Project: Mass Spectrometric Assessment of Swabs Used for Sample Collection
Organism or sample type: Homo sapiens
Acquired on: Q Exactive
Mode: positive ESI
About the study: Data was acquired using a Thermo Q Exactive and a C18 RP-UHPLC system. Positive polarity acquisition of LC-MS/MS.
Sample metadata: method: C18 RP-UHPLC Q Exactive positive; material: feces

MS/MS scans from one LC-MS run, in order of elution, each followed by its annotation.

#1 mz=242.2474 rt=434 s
strong (>30%): 242.248 [C15H32NO+ precursor]
medium (5-30%): 57.070 [C4H9+] 71.086 [C5H11+] 84.960 88.076 [C4H10NO+] 102.091 [C5H12NO+] 208.884 231.900 236.878
weak (<5%): 56.965 69.070 [C5H9+] 74.060 [C3H8NO+] 85.101 [C6H13+] 95.085 [C7H11+] 116.107 [C6H14NO+] 209.885 218.867 228.908
Assignment: Likely formula C15H31NO ([M+H]+, ion C15H32NO+). (p = 0.98).
Chance of each structure for C15H31NO [M+H]+: Pentadecanamide, CCCCCCCCCCCCCCC(N)=O, p=0.44; other, p=0.56

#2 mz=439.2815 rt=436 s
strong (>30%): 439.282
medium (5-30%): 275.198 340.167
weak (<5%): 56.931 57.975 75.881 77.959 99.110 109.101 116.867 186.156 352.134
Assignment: No confident match or formula.

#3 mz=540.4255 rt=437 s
strong (>30%): 102.091 [C5H12NO+] 123.117 [C9H15+] 283.263 [C18H35O2+] 340.322 [C21H42NO2+] 540.427 [C31H58NO6+ precursor]
medium (5-30%): 81.070 [C6H9+] 84.081 [C5H10N+] 284.267 341.325
weak (<5%): 62.060 [C2H8NO+]
Assignment: Likely formula C31H57NO6 ([M+H]+, ion C31H58NO6+). (p = 0.95).
Chance of each structure for C31H57NO6 [M+H]+: CCCCCCCCCCCCCCCC(=O)OCCN1C(C)(C)CC(OC(=O)CCC(=O)O)CC1(C)C (in silico), p=0.23; other, p=0.77

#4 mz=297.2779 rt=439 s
strong (>30%): 297.278 [C19H37O2+ precursor]
medium (5-30%): 57.070 [C4H9+] 67.055 [C5H7+] 69.070 [C5H9+] 71.086 [C5H11+] 81.070 [C6H9+] 83.049 [C5H7O+] 83.086 [C6H11+] 85.102 [C6H13+] 95.086 [C7H11+]
weak (<5%): 55.055 [C4H7+] 93.070 [C7H9+] 101.060 [C5H9O2+] 109.101 [C8H13+] 164.950 253.882 255.880 273.843
Assignment: Ion formula C19H37O2+; adduct and structure open. (p = 1.00)

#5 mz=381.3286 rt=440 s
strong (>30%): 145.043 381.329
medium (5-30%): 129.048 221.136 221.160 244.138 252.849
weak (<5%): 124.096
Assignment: No annotation.

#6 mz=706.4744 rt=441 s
strong (>30%): 73.029 [C3H5O2+]
medium (5-30%): 71.086 [C5H11+] 85.101 [C6H13+] 86.071 87.044 [C4H7O2+] 89.060 [C4H9O2+] 121.065 [C8H9O+] 133.086 [C6H13O3+] 247.207 [C17H27O+] 291.231 [C19H31O2+] 413.460 542.143
Assignment: Likely formula C36H64O12 ([M+NH4]+, ion C36H68NO12+). (p = 0.92).
Chance of each structure for C36H64O12 [M+NH4]+: CCCCCCCCCc1ccc(OCCOCCOCCOCCOCCOCCOCCOCCOCCOCCOC=O)cc1 (in silico), p=0.15; CCCCCCCCCc1ccc(OCCOCCOCCOCCOCCOCCOCCOCCOCCOCC(=O)OC)cc1, p=0.08; CCCCCCCCCc1ccc(OCCOCCOCCOCCOCCOCCOCCOCCOCCOCCC(=O)O)cc1, p=0.07; other, p=0.70

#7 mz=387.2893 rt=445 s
strong (>30%): 151.076 [C9H11O2+] 175.112 [C12H15O+] 177.091 [C11H13O2+] 191.107 [C12H15O2+] 205.123 [C13H17O2+]
medium (5-30%): 81.070 [C6H9+] 95.086 [C7H11+] 135.081 [C9H11O+] 161.096 [C11H13O+] 189.128 [C13H17O+] 192.110 387.290 [C25H39O3+ precursor]
weak (<5%): 69.070 83.086 139.076 [C8H11O2+] 176.115 187.112 [C13H15O+] 369.280 [C25H37O2+ (H2O lost)]
Assignment: Ion formula probably C25H39O3+. (p = 0.89)

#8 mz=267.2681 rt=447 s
strong (>30%): 57.070 [C4H9+] 67.055 [C5H7+] 69.070 [C5H9+] 71.086 [C5H11+] 81.070 [C6H9+] 95.086 [C7H11+] 109.101 [C8H13+] 123.117 [C9H15+] 141.128 [C9H17O+]
medium (5-30%): 55.055 [C4H7+] 83.086 [C6H11+] 97.101 [C7H13+] 111.117 [C8H15+] 113.964 169.159 [C11H21O+ (C7H14 lost)] 220.885 220.907 267.268 [C18H35O+ precursor]
Assignment: Ion formula C18H35O+; adduct and structure open. (p = 1.00)

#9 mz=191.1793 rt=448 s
strong (>30%): 95.086 [C7H11+ (C7H12 lost)] 105.963 121.101 [C9H13+ (C5H10 lost)] 135.117 [C10H15+ (C4H8 lost)] 191.180 [C14H23+ precursor]
medium (5-30%): 69.070 [C5H9+] 81.070 [C6H9+] 83.086 [C6H11+] 93.070 [C7H9+ (C7H14 lost)] 97.101 [C7H13+ (C7H10 lost)] 107.086 [C8H11+ (C6H12 lost)] 109.101 [C8H13+ (C6H10 lost)] 149.133 [C11H17+ (C3H6 lost)] 149.953 167.964 168.946
weak (<5%): 123.117 [C9H15+ (C5H8 lost)] 150.936
Assignment: Ion formula C14H23+; adduct and structure open. (p = 1.00)

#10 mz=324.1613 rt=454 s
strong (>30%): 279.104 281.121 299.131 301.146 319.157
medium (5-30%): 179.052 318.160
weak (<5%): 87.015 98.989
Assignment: No confident match or formula.

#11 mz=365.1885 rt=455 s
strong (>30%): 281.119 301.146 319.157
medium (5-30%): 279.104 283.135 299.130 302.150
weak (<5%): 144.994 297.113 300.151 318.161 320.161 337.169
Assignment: Unassigned.

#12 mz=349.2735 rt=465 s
strong (>30%): 165.128 [C11H17O+] 317.248 [C21H33O2+ (CH4O lost)] 349.273 [C22H37O3+ precursor]
medium (5-30%): 59.036 67.055 [C5H7+] 69.070 [C5H9+] 71.086 [C5H11+] 81.070 [C6H9+] 93.070 [C7H9+] 95.086 [C7H11+] 109.065 [C7H9O+] 249.219 289.254 [C20H33O+ (C2H4O2 lost)] 309.148 327.161
weak (<5%): 61.890 119.086 [C9H11+] 121.065 [C8H9O+]
Assignment: Ion formula C22H37O3+; adduct and structure open. (p = 0.99)

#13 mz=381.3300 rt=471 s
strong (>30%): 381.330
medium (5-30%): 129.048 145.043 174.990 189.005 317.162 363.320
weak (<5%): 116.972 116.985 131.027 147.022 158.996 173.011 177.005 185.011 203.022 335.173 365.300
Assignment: No confident match or formula.

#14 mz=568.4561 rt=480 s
strong (>30%): 102.091 [C5H12NO+] 123.117 [C9H15+] 311.294 [C20H39O2+] 368.353 [C23H46NO2+]
medium (5-30%): 81.070 [C6H9+] 84.081 [C5H10N+] 95.086 [C7H11+] 324.227 369.357 568.461 [C33H62NO6+ precursor]
weak (<5%): 87.898 149.913 160.177 207.944 287.359 434.444
Assignment: Likely formula C33H61NO6 ([M+H]+, ion C33H62NO6+). (p = 0.96).
Chance of each structure for C33H61NO6 [M+H]+: CCCCCCCCCCCCCCCCCC(=O)OCCN1C(C)(C)CC(OC(=O)CCC(=O)O)CC1(C)C (in silico), p=0.22; other, p=0.78

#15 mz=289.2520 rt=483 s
strong (>30%): 271.242 [C20H31+ (H2O lost)] 289.252 [C20H33O+ precursor]
medium (5-30%): 81.070 [C6H9+] 95.086 [C7H11+] 107.086 [C8H11+] 109.101 [C8H13+] 121.101 [C9H13+] 123.117 [C9H15+] 135.117 [C10H15+] 159.117 [C12H15+] 161.133 [C12H17+] 163.148 [C12H19+] 173.133 [C13H17+] 177.164 [C13H21+] 187.148 [C14H19+] 201.164 [C15H21+ (C5H12O lost)] 215.181 [C16H23+ (C4H10O lost)] 231.211 [C17H27+ (C3H6O lost)]
Assignment: Ion formula C20H33O+; adduct and structure open. (p = 1.00)

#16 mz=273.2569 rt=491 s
strong (>30%): 123.117 [C9H15+] 149.133 [C11H17+] 163.148 [C12H19+] 217.195 [C16H25+ (C4H8 lost)] 273.258 [C20H33+ precursor]
medium (5-30%): 69.070 [C5H9+] 81.070 [C6H9+] 95.086 [C7H11+] 97.101 [C7H13+] 107.086 [C8H11+] 109.101 [C8H13+] 121.101 [C9H13+] 135.117 [C10H15+] 137.133 [C10H17+] 147.117 [C11H15+] 161.133 [C12H17+] 177.164 [C13H21+ (C7H12 lost)] 203.179 [C15H23+ (C5H10 lost)]
Assignment: Ion formula C20H33+; adduct and structure open. (p = 1.00)

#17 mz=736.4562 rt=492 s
strong (>30%): 76.022 [C2H6NS+] 162.022 [C5H8NO3S+] 165.091 [C10H13O2+] 179.049 308.090
medium (5-30%): 130.050 [C5H8NO3+] 144.010 166.095 168.102 [C9H14NO2+] 233.059 349.418 471.007 539.317 [C28H47N2O6S+]
weak (<5%): 161.996 [C3H4N3O3S+] 226.985 314.392 338.987
Assignment: Likely formula C39H65N3O8S ([M+H]+, ion C39H66N3O8S+). (p = 0.95)

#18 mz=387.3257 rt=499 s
strong (>30%): 81.070 [C6H9+] 93.070 [C7H9+] 95.086 [C7H11+] 107.086 [C8H11+] 109.101 [C8H13+] 121.102 [C9H13+] 135.117 [C10H15+] 149.132 [C11H17+] 163.149 [C12H19+] 323.274 [C24H35+ (C2H8O2 lost)] 387.328 [C26H43O2+ precursor]
medium (5-30%): 83.086 [C6H11+] 123.117 [C9H15+] 133.101 [C10H13+] 147.117 [C11H15+] 161.133 [C12H17+] 177.127 [C12H17O+] 341.283
Assignment: Level 3: related to the [M+H-H2O]+ ion of Lithocholic acid, CC(CCC(=O)O)C1CCC2C3CCC4CC(O)CCC4(C)C3CCC12C, with +C2H4 (+28.0313 Da). Ion formula C26H43O2+. The formula is firmer than the structure.

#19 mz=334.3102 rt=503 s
strong (>30%): 334.311 [C22H40NO+ precursor]
medium (5-30%): 55.055 [C4H7+] 57.070 [C4H9+] 67.055 [C5H7+] 72.081 [C4H10N+] 81.070 [C6H9+] 95.085 [C7H11+]
weak (<5%): 69.070 [C5H9+] 81.034 [C5H5O+] 83.086 [C6H11+] 93.070 [C7H9+] 97.102 [C7H13+] 98.060 [C5H8NO+] 109.101 [C8H13+] 121.101 [C9H13+]
Assignment: Ion formula C22H40NO+; adduct and structure open. (p = 1.00)

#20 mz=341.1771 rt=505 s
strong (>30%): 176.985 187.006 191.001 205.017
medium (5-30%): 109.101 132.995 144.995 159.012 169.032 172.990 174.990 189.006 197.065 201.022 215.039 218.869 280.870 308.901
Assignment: No confident match or formula.
